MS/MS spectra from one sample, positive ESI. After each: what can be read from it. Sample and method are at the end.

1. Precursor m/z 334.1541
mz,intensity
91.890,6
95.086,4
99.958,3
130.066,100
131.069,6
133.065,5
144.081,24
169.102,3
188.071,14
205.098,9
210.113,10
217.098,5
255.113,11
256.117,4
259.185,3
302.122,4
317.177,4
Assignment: Level 3: C20H19N3O2 | [M+H]+ | O=C(O)C(Cc1c[nH]c2ccccc12)NCc1c[nH]c2ccccc12 or isomer. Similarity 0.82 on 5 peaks. Retention 3.2 min.
Assigned peaks: m/z 130.066 C9H8N+; m/z 144.081 C10H10N+; m/z 188.071 C11H10NO2+; m/z 205.098 C11H13N2O2+; m/z 217.098 C12H13N2O2+

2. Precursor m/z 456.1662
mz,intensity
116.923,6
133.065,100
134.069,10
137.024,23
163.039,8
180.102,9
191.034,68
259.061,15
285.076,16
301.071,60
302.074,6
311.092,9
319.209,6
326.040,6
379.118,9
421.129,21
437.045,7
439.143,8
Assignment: Level 4: C24H26NO8+. Retention 3.3 min.
Assigned peaks: m/z 133.065 C9H9O+; m/z 137.024 C7H5O3+; m/z 163.039 C9H7O3+; m/z 180.102 C10H14NO2+; m/z 191.034 C10H7O4+; m/z 259.061 C14H11O5+; m/z 285.076 C16H13O5+; m/z 301.071 C16H13O6+; m/z 311.092 C18H15O5+; m/z 379.118 C22H19O6+ (C2H7NO2 lost); m/z 421.129 C24H21O7+ (H2O + NH3 lost)

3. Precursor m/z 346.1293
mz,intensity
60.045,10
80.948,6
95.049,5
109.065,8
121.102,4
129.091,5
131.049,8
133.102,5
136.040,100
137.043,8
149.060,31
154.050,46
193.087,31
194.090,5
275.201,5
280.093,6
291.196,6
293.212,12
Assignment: C18H20NO6+; most likely C18H19NO6 as [M+H]+. No structure assigned. Retention 3.3 min.
Assigned peaks: m/z 60.045 C2H6NO+; m/z 95.049 C6H7O+; m/z 109.065 C7H9O+; m/z 121.102 C9H13+; m/z 129.091 C7H13O2+; m/z 131.049 C9H7O+; m/z 133.102 C10H13+; m/z 136.040 C7H6NO2+; m/z 149.060 C9H9O2+; m/z 154.050 C7H8NO3+; m/z 193.087 C11H13O3+

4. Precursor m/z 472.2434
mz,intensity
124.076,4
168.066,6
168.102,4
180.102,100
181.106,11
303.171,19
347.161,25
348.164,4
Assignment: No annotation. Retention 3.4 min.

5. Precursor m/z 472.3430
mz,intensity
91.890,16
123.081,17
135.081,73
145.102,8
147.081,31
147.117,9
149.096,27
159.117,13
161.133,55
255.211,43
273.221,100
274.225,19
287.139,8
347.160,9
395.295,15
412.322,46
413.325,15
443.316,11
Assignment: The ion is C29H46NO4+. Retention 3.6 min.
Assigned peaks: m/z 123.081 C8H11O+; m/z 135.081 C9H11O+; m/z 145.102 C11H13+; m/z 147.081 C10H11O+; m/z 147.117 C11H15+; m/z 149.096 C10H13O+; m/z 159.117 C12H15+; m/z 161.133 C12H17+; m/z 255.211 C19H27+; m/z 273.221 C19H29O+; m/z 395.295 C27H39O2+ (C2H7NO2 lost); m/z 412.322 C27H42NO2+ (C2H4O2 lost); m/z 443.316 C28H43O4+ (CH3N lost)

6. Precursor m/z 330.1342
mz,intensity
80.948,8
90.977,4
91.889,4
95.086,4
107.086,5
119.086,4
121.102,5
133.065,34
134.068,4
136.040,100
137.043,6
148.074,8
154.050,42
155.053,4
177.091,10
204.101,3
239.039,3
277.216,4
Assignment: C18H20NO5+; most likely C18H19NO5 as [M+H]+. No structure assigned. Retention 3.6 min.
Assigned peaks: m/z 107.086 C8H11+; m/z 121.102 C9H13+; m/z 133.065 C9H9O+; m/z 136.040 C7H6NO2+; m/z 154.050 C7H8NO3+; m/z 177.091 C11H13O2+

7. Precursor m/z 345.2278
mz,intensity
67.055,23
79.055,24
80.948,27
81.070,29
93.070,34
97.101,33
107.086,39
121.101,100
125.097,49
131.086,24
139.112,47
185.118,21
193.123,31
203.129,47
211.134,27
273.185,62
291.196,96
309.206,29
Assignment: C18H33O6+; most likely C18H32O6 as [M+H]+. No structure assigned. Retention 3.6 min.
Ranked candidates for C18H32O6 [M+H]+: delta14-9-PhytoF, CCC(O)C=CC(O)C1CC(O)C(CCCCCCCC(=O)O)O1 0.13; FA 18:2+4O, CCC(O)C1CC(O)C(C=CC(O)CCCCCCCC(=O)O)O1 0.08; delta10-13-PhytoF, CCC1OC(C(O)C=CC(O)CCCCCCCC(=O)O)CC1O 0.06; delta14-10-PhytoF, CCC(O)C=CC1OC(C(O)CCCCCCCC(=O)O)CC1O 0.04; other 0.69
Assigned peaks: m/z 67.055 C5H7+; m/z 79.055 C6H7+; m/z 81.070 C6H9+; m/z 93.070 C7H9+; m/z 97.101 C7H13+; m/z 107.086 C8H11+; m/z 121.101 C9H13+; m/z 125.097 C8H13O+; m/z 131.086 C10H11+; m/z 139.112 C9H15O+; m/z 185.118 C10H17O3+; m/z 203.129 C10H19O4+; m/z 211.134 C12H19O3+; m/z 273.185 C18H25O2+ (H8O4 lost); m/z 291.196 C18H27O3+ (3 H2O lost); m/z 309.206 C18H29O4+ (2 H2O lost)

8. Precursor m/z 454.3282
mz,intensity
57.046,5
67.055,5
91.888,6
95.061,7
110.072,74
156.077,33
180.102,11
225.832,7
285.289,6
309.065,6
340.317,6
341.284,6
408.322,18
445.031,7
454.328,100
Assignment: The ion is C24H44N3O5+. Retention 3.7 min.
Assigned peaks: m/z 67.055 C5H7+; m/z 95.061 C5H7N2+; m/z 110.072 C5H8N3+; m/z 156.077 C6H10N3O2+; m/z 180.102 C10H14NO2+; m/z 408.322 C23H42N3O3+ (CH2O2 lost); m/z 454.328 C24H44N3O5+ (precursor)

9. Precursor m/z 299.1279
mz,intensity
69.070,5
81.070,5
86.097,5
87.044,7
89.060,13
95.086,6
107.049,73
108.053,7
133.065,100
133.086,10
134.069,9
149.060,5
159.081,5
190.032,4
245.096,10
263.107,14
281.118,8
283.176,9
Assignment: Level 3: C18H18O4 | [M+H]+ | Enterolactone or isomer | O=C1OCC(Cc2cccc(O)c2)C1Cc1cccc(O)c1. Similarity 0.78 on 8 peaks. Retention 3.8 min.
Assigned peaks: m/z 107.049 C7H7O+; m/z 133.065 C9H9O+; m/z 149.060 C9H9O2+; m/z 159.081 C11H11O+; m/z 245.096 C18H13O+ (3 H2O lost); m/z 263.107 C18H15O2+ (2 H2O lost); m/z 281.118 C18H17O3+ (H2O lost)

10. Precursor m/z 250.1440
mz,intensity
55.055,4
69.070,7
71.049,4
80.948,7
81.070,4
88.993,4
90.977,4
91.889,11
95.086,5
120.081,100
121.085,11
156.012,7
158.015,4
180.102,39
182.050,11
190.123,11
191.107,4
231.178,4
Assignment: The ion is C14H20NO3+. Retention 3.8 min.
Assigned peaks: m/z 55.055 C4H7+; m/z 69.070 C5H9+; m/z 71.049 C4H7O+; m/z 81.070 C6H9+; m/z 95.086 C7H11+; m/z 120.081 C8H10N+; m/z 180.102 C10H14NO2+ (C4H6O lost); m/z 190.123 C12H16NO+ (C2H4O2 lost)

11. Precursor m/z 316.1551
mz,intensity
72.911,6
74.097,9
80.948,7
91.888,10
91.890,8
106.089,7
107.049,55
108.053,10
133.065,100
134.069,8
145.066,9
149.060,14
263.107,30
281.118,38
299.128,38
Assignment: The ion is C18H22NO4+. Retention 3.8 min.
Assigned peaks: m/z 107.049 C7H7O+; m/z 133.065 C9H9O+; m/z 145.066 C10H9O+; m/z 149.060 C9H9O2+; m/z 263.107 C18H15O2+ (2 H2O + NH3 lost); m/z 281.118 C18H17O3+ (H2O + NH3 lost); m/z 299.128 C18H19O4+ (NH3 lost)

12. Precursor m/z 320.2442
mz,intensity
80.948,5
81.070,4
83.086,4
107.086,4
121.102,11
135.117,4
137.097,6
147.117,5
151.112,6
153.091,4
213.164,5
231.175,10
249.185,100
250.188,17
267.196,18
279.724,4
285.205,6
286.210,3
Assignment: C16H34NO5+; most likely C16H30O5 as [M+NH4]+. No structure assigned. Retention 3.9 min.
Assigned peaks: m/z 107.086 C8H11+; m/z 121.102 C9H13+; m/z 137.097 C9H13O+; m/z 147.117 C11H15+; m/z 151.112 C10H15O+; m/z 153.091 C9H13O2+; m/z 231.175 C16H23O+ (H11NO4 lost); m/z 249.185 C16H25O2+ (H9NO3 lost); m/z 267.196 C16H27O3+ (2 H2O + NH3 lost)

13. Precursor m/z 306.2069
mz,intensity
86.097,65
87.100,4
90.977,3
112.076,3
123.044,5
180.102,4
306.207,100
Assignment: C18H28NO3+; most likely C18H27NO3 as [M+H]+. No structure assigned. Retention 4.2 min.
Ranked candidates for C18H27NO3 [M+H]+: O=C(CCCCCCc1ccc(O)c(O)c1)N1CCCCC1 (in silico) 0.23; other 0.77
Assigned peaks: m/z 86.097 C5H12N+; m/z 112.076 C6H10NO+; m/z 123.044 C7H7O2+; m/z 180.102 C10H14NO2+; m/z 306.207 C18H28NO3+ (precursor)

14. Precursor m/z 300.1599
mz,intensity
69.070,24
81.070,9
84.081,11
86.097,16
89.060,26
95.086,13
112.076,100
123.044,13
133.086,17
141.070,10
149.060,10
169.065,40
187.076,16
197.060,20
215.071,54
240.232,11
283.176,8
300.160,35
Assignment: C18H22NO3+; most likely C18H21NO3 as [M+H]+. No structure assigned. Retention 4.2 min.
Ranked candidates for C18H21NO3 [M+H]+: O=C(C=CC=CC=Cc1ccc(O)c(O)c1)N1CCCCC1 0.45; O=C(CC=CC=Cc1ccc2c(c1)OCO2)N1CCCCC1 0.09; other 0.46
Assigned peaks: m/z 69.070 C5H9+; m/z 81.070 C6H9+; m/z 84.081 C5H10N+; m/z 86.097 C5H12N+; m/z 95.086 C7H11+; m/z 112.076 C6H10NO+; m/z 123.044 C7H7O2+; m/z 141.070 C11H9+; m/z 149.060 C9H9O2+; m/z 169.065 C12H9O+; m/z 187.076 C12H11O2+; m/z 197.060 C13H9O2+; m/z 215.071 C13H11O3+ (C5H11N lost); m/z 300.160 C18H22NO3+ (precursor)

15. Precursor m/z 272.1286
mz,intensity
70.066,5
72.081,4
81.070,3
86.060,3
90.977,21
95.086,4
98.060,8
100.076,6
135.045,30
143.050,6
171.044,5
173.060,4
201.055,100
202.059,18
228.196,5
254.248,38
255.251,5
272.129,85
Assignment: The ion is C16H18NO3+. Class: Benzodioxoles. Retention 4.3 min.
Assigned peaks: m/z 70.066 C4H8N+; m/z 98.060 C5H8NO+; m/z 100.076 C5H10NO+; m/z 135.045 C8H7O2+; m/z 143.050 C10H7O+; m/z 171.044 C11H7O2+; m/z 201.055 C12H9O3+ (C4H9N lost); m/z 272.129 C16H18NO3+ (precursor)

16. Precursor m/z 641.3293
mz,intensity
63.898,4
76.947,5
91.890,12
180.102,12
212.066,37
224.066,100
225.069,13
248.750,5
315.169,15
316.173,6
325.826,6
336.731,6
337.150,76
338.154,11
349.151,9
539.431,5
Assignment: No confident match or formula. Retention 4.5 min.

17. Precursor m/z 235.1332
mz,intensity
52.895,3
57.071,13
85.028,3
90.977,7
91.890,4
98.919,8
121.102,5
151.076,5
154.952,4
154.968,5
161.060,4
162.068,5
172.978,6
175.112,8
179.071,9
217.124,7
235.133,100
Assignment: The ion is C14H19O3+. Retention 4.7 min.
Assigned peaks: m/z 57.071 C4H9+; m/z 85.028 C4H5O2+; m/z 121.102 C9H13+; m/z 151.076 C9H11O2+ (C5H8O lost); m/z 161.060 C10H9O2+ (C4H10O lost); m/z 162.068 C10H10O2+•; m/z 175.112 C12H15O+ (C2H4O2 lost); m/z 179.071 C10H11O3+ (C4H8 lost); m/z 235.133 C14H19O3+ (precursor)

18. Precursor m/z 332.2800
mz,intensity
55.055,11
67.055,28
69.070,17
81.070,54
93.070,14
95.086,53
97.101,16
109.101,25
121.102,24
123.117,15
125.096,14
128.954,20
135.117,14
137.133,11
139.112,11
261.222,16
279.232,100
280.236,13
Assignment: C18H38NO4+; most likely C18H34O4 as [M+NH4]+. No structure assigned. Retention 4.8 min.
Assigned peaks: m/z 55.055 C4H7+; m/z 67.055 C5H7+; m/z 69.070 C5H9+; m/z 81.070 C6H9+; m/z 93.070 C7H9+; m/z 95.086 C7H11+; m/z 97.101 C7H13+; m/z 109.101 C8H13+; m/z 121.102 C9H13+; m/z 123.117 C9H15+; m/z 125.096 C8H13O+; m/z 135.117 C10H15+; m/z 137.133 C10H17+; m/z 139.112 C9H15O+; m/z 261.222 C18H29O+ (H9NO3 lost); m/z 279.232 C18H31O2+ (2 H2O + NH3 lost)

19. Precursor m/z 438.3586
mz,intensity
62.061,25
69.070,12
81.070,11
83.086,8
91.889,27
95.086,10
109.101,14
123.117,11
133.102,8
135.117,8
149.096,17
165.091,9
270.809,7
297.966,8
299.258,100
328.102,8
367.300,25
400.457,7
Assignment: The ion is C26H48NO4+. Retention 4.9 min.
Assigned peaks: m/z 69.070 C5H9+; m/z 81.070 C6H9+; m/z 83.086 C6H11+; m/z 95.086 C7H11+; m/z 109.101 C8H13+; m/z 123.117 C9H15+; m/z 133.102 C10H13+; m/z 135.117 C10H15+; m/z 149.096 C10H13O+; m/z 165.091 C10H13O2+; m/z 299.258 C18H35O3+; m/z 367.300 C26H39O+ (H9NO3 lost)

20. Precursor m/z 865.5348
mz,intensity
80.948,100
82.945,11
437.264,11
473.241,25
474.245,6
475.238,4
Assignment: No confident match or formula. Retention 4.9 min.

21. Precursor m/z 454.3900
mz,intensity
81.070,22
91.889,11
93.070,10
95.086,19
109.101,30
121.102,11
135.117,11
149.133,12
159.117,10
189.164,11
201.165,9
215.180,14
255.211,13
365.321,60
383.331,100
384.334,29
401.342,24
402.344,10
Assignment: C27H52NO4+; most likely C27H48O4 as [M+NH4]+. No structure assigned. Class: Steroids and steroid derivatives. Retention 5.0 min.
Assigned peaks: m/z 81.070 C6H9+; m/z 93.070 C7H9+; m/z 95.086 C7H11+; m/z 109.101 C8H13+; m/z 121.102 C9H13+; m/z 135.117 C10H15+; m/z 149.133 C11H17+; m/z 159.117 C12H15+; m/z 189.164 C14H21+; m/z 201.165 C15H21+; m/z 215.180 C16H23+; m/z 365.321 C27H41+ (H11NO4 lost); m/z 383.331 C27H43O+ (H9NO3 lost); m/z 401.342 C27H45O2+ (2 H2O + NH3 lost)

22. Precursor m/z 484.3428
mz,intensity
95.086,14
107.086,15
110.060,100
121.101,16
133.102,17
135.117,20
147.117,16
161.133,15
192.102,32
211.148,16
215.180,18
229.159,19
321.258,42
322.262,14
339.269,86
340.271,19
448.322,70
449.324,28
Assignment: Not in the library, but it fragments like Phe-DCA (CC(CCC(=O)NC(Cc1ccccc1)C(=O)O)C1CCC2C3CCC4CC(O)CCC4(C)C3CC(O)C12C) offset by -56.0262 = -C3H4O. That gives C30H45NO4 ([M+H]+). The scaffold is a hypothesis. Retention 5.5 min.
Assigned peaks: m/z 95.086 C7H11+; m/z 107.086 C8H11+; m/z 110.060 C6H8NO+; m/z 121.101 C9H13+; m/z 133.102 C10H13+; m/z 135.117 C10H15+; m/z 147.117 C11H15+; m/z 161.133 C12H17+; m/z 192.102 C11H14NO2+; m/z 211.148 C16H19+; m/z 215.180 C16H23+; m/z 229.159 C16H21O+; m/z 321.258 C24H33+; m/z 339.269 C24H35O+; m/z 448.322 C30H42NO2+ (2 H2O lost)

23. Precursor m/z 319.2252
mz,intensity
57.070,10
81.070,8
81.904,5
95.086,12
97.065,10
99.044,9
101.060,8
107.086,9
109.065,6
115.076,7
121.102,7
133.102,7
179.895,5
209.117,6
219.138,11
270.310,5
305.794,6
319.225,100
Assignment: The ion is C18H32NaO3+. This ion alone may not settle the call. Retention 5.7 min.
Assigned peaks: m/z 57.070 C4H9+; m/z 81.070 C6H9+; m/z 95.086 C7H11+; m/z 97.065 C6H9O+; m/z 99.044 C5H7O2+; m/z 101.060 C5H9O2+; m/z 107.086 C8H11+; m/z 109.065 C7H9O+; m/z 115.076 C6H11O2+; m/z 121.102 C9H13+; m/z 133.102 C10H13+; m/z 319.225 C18H32NaO3+ (precursor)

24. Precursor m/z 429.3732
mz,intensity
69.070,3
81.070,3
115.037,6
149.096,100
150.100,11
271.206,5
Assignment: The ion is C29H49O2+. Class: Prenol lipids. Retention 5.8 min.
Ranked candidates for C29H48O2 [M+H]+: CC(=CCCC(C)CCCC1(C)CCc2c(C)c(O)c(C)c(C)c2O1)CCCC(C)C 0.10; Cc1cc(C)c2c(c1C)OC(C)(CCCC(C)CCCC(C)CCCC1(C)CO1)CC2 (in silico) 0.03; other 0.87
Assigned peaks: m/z 149.096 C10H13O+; m/z 271.206 C19H27O+

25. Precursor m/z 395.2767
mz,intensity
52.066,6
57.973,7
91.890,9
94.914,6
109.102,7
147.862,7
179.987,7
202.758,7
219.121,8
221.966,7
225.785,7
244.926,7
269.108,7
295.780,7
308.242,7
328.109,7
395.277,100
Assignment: Unknown. Retention 5.8 min.

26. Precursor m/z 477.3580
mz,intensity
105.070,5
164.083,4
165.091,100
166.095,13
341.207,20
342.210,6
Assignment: C29H49O5+; most likely C29H48O5 as [M+H]+. No structure assigned. Retention 5.8 min.
Ranked candidates for C29H48O5 [M+H]+: Cc1c(C)c2c(c(C)c1O)CCC(C)(CCCC(C)CCCC(C)(O)CCCC(C)C(=O)O)O2 (in silico) 0.15; CC1=C(C)C(=O)C(CCC(C)(O)CCCC(C)CCCC(C)CCCC(C)C(=O)O)=C(C)C1=O 0.07; other 0.78
Assigned peaks: m/z 105.070 C8H9+; m/z 165.091 C10H13O2+

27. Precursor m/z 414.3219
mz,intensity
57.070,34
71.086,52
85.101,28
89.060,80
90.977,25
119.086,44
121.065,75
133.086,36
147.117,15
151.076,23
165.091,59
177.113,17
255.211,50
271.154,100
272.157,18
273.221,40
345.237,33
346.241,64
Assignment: C23H44NO5+; most likely C23H40O5 as [M+NH4]+. No structure assigned. Retention 5.9 min.
Ranked candidates for C23H40O5 [M+NH4]+: nonoxynol 4, CCCCCCCCCc1ccc(OCCOCCOCCOCCO)cc1 0.06; CCCCCCC(C)(C)c1ccc(OCCOCCOCCOCCO)cc1 0.04; other 0.90
Assigned peaks: m/z 57.070 C4H9+; m/z 71.086 C5H11+; m/z 85.101 C6H13+; m/z 119.086 C9H11+; m/z 121.065 C8H9O+; m/z 147.117 C11H15+; m/z 151.076 C9H11O2+; m/z 165.091 C10H13O2+; m/z 271.154 C14H23O5+

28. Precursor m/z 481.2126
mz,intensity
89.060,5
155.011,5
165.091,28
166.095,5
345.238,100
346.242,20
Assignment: No confident match or formula. Retention 6.0 min.

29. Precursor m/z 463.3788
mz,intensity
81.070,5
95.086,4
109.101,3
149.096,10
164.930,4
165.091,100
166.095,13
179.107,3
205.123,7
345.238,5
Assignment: C29H51O4+; most likely C29H50O4 as [M+H]+. No structure assigned. Retention 6.0 min.
Ranked candidates for C29H50O4 [M+H]+: Cc1c(C)c2c(c(C)c1O)CCC(C)(CCCC(C)CCCC(C)(O)CCCC(C)(C)O)O2 0.30; Cc1c(C)c2c(c(C)c1O)CCC(C)(CCCC(C)CC(O)CC(C)CCCC(C)(C)O)O2 0.08; Cc1c(C)c2c(c(C)c1O)CC(OO)C(C)(CCCC(C)CCCC(C)CCCC(C)C)O2 0.04; other 0.58
Assigned peaks: m/z 81.070 C6H9+; m/z 95.086 C7H11+; m/z 149.096 C10H13O+; m/z 165.091 C10H13O2+; m/z 205.123 C13H17O2+

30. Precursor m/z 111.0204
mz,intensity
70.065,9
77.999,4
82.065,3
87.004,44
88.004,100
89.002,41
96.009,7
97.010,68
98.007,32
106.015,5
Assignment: No annotation. Retention 6.0 min.

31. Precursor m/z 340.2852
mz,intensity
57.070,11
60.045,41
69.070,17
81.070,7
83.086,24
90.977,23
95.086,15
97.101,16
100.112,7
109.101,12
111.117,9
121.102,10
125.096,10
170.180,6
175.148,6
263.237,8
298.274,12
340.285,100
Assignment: The ion is C20H38NO3+. Retention 6.1 min.
Assigned peaks: m/z 57.070 C4H9+; m/z 60.045 C2H6NO+; m/z 69.070 C5H9+; m/z 81.070 C6H9+; m/z 83.086 C6H11+; m/z 95.086 C7H11+; m/z 97.101 C7H13+; m/z 100.112 C6H14N+; m/z 109.101 C8H13+; m/z 111.117 C8H15+; m/z 121.102 C9H13+; m/z 125.096 C8H13O+; m/z 175.148 C13H19+; m/z 263.237 C18H31O+ (C2H7NO2 lost); m/z 298.274 C18H36NO2+ (C2H2O lost); m/z 340.285 C20H38NO3+ (precursor)

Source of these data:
Organism or sample type: Homo sapiens
Mass spectrometer: Q Exactive
Preparation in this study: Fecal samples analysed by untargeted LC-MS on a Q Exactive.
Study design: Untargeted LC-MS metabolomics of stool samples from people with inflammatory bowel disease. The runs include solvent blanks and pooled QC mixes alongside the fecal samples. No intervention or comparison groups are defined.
Material: feces
Clinical group: inflammatory bowel disease
Dataset: IBD Stool Samples Metabolomics
Tags: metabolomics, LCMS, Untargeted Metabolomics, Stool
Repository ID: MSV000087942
